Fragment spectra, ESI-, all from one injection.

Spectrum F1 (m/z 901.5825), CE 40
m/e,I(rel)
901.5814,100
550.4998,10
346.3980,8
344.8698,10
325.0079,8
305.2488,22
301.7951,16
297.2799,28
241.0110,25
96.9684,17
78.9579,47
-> Head-group and chain ions give phosphatidylinositol: PI 19:0_20:3, C48H87O13P, [M-H]-. Eluted at 5.6 min.
Peaks: 901.5814 = C48H86O13P- (precursor) | 305.2488 = C20H33O2- | 297.2799 = C19H37O2- | 241.0110 = C6H10O8P-

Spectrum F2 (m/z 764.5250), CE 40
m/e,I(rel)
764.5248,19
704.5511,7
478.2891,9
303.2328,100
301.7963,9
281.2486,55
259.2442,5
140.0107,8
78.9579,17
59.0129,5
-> Level 3: PE 18:1_20:4 | C43H76NO8P | [M-H]-. Eluted at 5.6 min.
Peaks: 764.5248 = C43H75NO8P- (precursor) | 303.2328 = C20H31O2- | 281.2486 = C18H33O2- | 59.0129 = C2H3O2-

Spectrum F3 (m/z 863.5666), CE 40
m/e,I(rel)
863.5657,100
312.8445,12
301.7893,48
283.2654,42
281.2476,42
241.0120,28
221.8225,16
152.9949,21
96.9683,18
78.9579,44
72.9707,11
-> [M-H]- of PI 18:0_18:1, C45H85O13P (rule-based lipid annotation). Eluted at 5.6 min.
Peaks: 863.5657 = C45H84O13P- (precursor) | 281.2476 = C18H33O2- | 241.0120 = C6H10O8P- | 152.9949 = C3H6O5P-

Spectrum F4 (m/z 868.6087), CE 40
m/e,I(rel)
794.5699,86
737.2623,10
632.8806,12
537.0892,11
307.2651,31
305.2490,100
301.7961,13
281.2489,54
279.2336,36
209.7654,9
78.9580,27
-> PC 38:4, C46H84NO8P, [M+CH3COO]-; phosphatidylcholine by its class-specific fragments. Eluted at 5.6 min.
Peaks: 794.5699 = C45H81NO8P- | 305.2490 = C20H33O2- | 281.2489 = C18H33O2- | 279.2336 = C18H31O2- | 78.9580 = O3P-

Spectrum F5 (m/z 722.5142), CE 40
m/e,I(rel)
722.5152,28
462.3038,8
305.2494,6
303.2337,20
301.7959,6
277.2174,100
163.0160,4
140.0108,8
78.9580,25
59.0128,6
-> C41H73NO7P-; most likely C41H74NO7P as [M-H]-. No structure assigned. Likely class: Glycerophospholipids. Eluted at 5.6 min.
Peaks: 722.5152 = C41H73NO7P- (precursor) | 277.2174 = C18H29O2- | 163.0160 = C5H8O4P- | 140.0108 = C2H7NO4P-

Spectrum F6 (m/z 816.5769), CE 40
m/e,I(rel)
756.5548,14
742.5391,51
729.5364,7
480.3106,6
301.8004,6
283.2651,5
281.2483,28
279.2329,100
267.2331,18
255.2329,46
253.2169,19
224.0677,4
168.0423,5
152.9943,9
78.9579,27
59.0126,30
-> C42H80NO8P, [M+CH3COO]-: PC 34:2 or an isomer (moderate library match). Eluted at 5.6 min.
Peaks: 742.5391 = C41H77NO8P- | 281.2483 = C18H33O2- | 279.2329 = C18H31O2- | 255.2329 = C16H31O2- | 253.2169 = C16H29O2- | 168.0423 = C4H11NO4P-

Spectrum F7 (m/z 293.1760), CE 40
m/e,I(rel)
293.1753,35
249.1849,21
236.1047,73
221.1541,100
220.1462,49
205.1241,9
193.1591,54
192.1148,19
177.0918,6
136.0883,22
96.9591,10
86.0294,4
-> Precursor ion composition C17H25O4-; no structure assigned. Eluted at 5.6 min.
Peaks: 293.1753 = C17H25O4- (precursor) | 249.1849 = C16H25O2- | 236.1047 = C13H16O4-• | 221.1541 = C14H21O2- | 220.1462 = C14H20O2-• | 205.1241 = C13H17O2- | 193.1591 = C13H21O- | 192.1148 = C12H16O2-• | 177.0918 = C11H13O2- | 136.0883 = C9H12O-•

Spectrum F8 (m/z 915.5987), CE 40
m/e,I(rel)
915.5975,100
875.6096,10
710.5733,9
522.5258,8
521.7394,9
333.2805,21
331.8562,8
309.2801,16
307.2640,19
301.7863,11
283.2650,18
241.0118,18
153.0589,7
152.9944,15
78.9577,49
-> Lipid: PI 40:3 (C49H89O13P, [M-H]-). Eluted at 5.6 min.
Peaks: 915.5975 = C49H88O13P- (precursor) | 333.2805 = C22H37O2- | 309.2801 = C20H37O2- | 307.2640 = C20H35O2- | 283.2650 = C18H35O2- | 241.0118 = C6H10O8P-

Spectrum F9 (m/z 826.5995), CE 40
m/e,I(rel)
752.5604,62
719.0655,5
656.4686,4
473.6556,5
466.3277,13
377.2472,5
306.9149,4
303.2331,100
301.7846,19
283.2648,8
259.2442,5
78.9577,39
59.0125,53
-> C46H85NO9P-; most likely C44H82NO7P as [M+CH3COO]-. No structure assigned. Eluted at 5.6 min.
Peaks: 752.5604 = C43H79NO7P- | 377.2472 = C26H33O2- | 303.2331 = C20H31O2- | 283.2648 = C18H35O2-

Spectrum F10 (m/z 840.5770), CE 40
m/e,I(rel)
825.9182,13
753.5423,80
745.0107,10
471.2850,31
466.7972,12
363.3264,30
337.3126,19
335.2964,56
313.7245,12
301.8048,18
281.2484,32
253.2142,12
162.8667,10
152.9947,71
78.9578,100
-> PS 18:1_22:2, C46H84NO10P, [M-H]-; phosphatidylserine by its class-specific fragments. Eluted at 5.6 min.
Peaks: 753.5423 = C43H78O8P- | 363.3264 = C24H43O2- | 281.2484 = C18H33O2- | 152.9947 = C3H6O5P-

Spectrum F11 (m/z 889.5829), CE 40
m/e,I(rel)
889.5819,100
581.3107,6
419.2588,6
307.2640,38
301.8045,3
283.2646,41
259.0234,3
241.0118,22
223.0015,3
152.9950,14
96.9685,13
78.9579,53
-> Fragments are those of a phosphatidylinositol. Mass fits PI 18:0_20:2, C47H87O13P, as [M-H]-. Eluted at 5.6 min.
Peaks: 889.5819 = C47H86O13P- (precursor) | 581.3107 = C27H50O11P- | 419.2588 = C28H35O3- | 307.2640 = C20H35O2- | 283.2646 = C18H35O2- | 241.0118 = C6H10O8P- | 223.0015 = C6H8O7P- | 152.9950 = C3H6O5P- | 96.9685 = H2O4P-

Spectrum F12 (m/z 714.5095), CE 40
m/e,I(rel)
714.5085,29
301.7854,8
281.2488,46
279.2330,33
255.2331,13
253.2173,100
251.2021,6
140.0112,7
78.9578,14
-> phosphatidylethanolamine; PE 16:1_18:1; C39H74NO8P; [M-H]-. Eluted at 5.6 min.
Peaks: 714.5085 = C39H73NO8P- (precursor) | 281.2488 = C18H33O2- | 279.2330 = C18H31O2- | 255.2331 = C16H31O2- | 253.2173 = C16H29O2- | 251.2021 = C16H27O2- | 140.0112 = C2H7NO4P-

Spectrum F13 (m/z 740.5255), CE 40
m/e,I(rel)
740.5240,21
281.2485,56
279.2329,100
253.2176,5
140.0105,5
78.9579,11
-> phosphatidylethanolamine; PE 18:1_18:2; C41H76NO8P; [M-H]-. Eluted at 5.6 min.
Peaks: 740.5240 = C41H75NO8P- (precursor) | 281.2485 = C18H33O2- | 279.2329 = C18H31O2- | 253.2176 = C16H29O2-

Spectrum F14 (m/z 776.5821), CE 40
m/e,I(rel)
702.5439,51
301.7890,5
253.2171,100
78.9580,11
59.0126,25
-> C42H83NO9P-; most likely C40H80NO7P as [M+CH3COO]-. No structure assigned. Likely class: Glycerophospholipids. Eluted at 5.6 min.
Peaks: 702.5439 = C39H77NO7P- | 253.2171 = C16H29O2-

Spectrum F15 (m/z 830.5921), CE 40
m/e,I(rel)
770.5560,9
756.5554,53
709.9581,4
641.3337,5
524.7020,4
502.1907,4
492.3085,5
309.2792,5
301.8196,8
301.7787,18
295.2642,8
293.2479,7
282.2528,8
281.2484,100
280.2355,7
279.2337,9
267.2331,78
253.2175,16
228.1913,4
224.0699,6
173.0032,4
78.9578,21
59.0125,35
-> Fragments are those of a phosphatidylcholine. Mass fits PC 17:1_18:1, C43H82NO8P, as [M+CH3COO]-. Eluted at 5.6 min.
Peaks: 756.5554 = C42H79NO8P- | 492.3085 = C24H47NO7P- | 309.2792 = C20H37O2- | 295.2642 = C19H35O2- | 293.2479 = C19H33O2- | 281.2484 = C18H33O2- | 267.2331 = C17H31O2- | 253.2175 = C16H29O2- | 224.0699 = C7H15NO5P-

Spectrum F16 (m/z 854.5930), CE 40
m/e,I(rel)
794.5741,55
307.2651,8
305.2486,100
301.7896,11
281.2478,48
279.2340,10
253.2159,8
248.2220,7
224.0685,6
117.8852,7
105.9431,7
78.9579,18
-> Level 3: PC 18:1_20:3 | C46H84NO8P | [M+HCOO]-. Eluted at 5.6 min.
Peaks: 305.2486 = C20H33O2- | 281.2478 = C18H33O2- | 248.2220 = C13H30NO3- | 224.0685 = C7H15NO5P-

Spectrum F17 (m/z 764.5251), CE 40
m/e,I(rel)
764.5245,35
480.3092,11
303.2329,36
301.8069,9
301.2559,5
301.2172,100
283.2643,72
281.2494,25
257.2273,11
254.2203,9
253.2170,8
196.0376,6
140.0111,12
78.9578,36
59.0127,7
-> Fragments are those of a phosphatidylethanolamine. Mass fits PE 38:5, C43H76NO8P, as [M-H]-. Eluted at 5.6 min.
Peaks: 764.5245 = C43H75NO8P- (precursor) | 480.3092 = C23H47NO7P- | 303.2329 = C20H31O2- | 301.2172 = C20H29O2- | 283.2643 = C18H35O2- | 257.2273 = C19H29- | 253.2170 = C16H29O2- | 196.0376 = C5H11NO5P- | 140.0111 = C2H7NO4P-

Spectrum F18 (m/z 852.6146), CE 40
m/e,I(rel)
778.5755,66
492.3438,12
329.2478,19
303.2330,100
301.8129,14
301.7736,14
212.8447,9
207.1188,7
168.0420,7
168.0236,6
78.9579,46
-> C48H87NO9P-; most likely C46H84NO7P as [M+CH3COO]-. No structure assigned. Eluted at 5.7 min.
Peaks: 778.5755 = C45H81NO7P- | 492.3438 = C29H48O6-• | 329.2478 = C22H33O2- | 303.2330 = C20H31O2- | 168.0420 = C4H11NO4P-

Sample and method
Species: Homo sapiens
MS platform: Thermo Q Exactive HF hybrid Orbitrap
Treatment: mock infection (DMEM only)
Strain: A549
Material: A549 cells
Time: 4 days
Dataset: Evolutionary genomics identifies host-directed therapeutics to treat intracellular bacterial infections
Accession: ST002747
